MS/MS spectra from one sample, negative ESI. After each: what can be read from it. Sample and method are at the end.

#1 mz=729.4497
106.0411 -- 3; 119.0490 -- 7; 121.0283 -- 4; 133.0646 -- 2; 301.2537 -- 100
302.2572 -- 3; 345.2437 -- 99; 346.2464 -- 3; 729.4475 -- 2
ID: No confident match or formula. CE 27.5.

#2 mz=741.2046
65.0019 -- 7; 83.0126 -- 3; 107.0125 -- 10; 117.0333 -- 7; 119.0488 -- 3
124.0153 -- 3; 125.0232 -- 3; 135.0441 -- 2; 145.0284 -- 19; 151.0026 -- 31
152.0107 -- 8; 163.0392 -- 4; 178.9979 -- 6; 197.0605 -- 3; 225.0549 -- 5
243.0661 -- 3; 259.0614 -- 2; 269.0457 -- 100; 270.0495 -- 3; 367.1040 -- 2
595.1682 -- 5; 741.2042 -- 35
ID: Unknown. CE 27.5.

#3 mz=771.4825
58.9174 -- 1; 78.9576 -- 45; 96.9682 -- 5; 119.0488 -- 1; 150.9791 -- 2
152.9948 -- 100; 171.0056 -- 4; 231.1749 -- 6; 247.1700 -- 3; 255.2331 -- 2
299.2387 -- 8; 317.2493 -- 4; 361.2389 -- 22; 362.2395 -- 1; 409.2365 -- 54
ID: Unknown. CE 27.5.

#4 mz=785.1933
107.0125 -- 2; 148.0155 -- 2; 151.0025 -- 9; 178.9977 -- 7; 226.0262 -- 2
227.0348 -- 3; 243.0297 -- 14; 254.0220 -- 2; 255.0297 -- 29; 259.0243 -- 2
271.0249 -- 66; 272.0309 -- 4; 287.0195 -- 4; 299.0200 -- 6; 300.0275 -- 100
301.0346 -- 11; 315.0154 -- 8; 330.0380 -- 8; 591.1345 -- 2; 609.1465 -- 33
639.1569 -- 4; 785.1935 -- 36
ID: C37H37O19-; most likely C37H38O19 as [M-H]-. No structure assigned. Likely class: Flavonoids. CE 27.5.
Peak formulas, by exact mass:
- 785.1935 C37H37O19- (precursor)
- 609.1465 C27H29O16-
- 300.0275 C15H8O7-•
- 243.0297 C13H7O5-

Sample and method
Species named by the depositors: Ginkgo biloba
MS platform: Q Exactive
Dataset: Reference metabolome of Ginkgo biloba, several tissues, redundant spectra removed
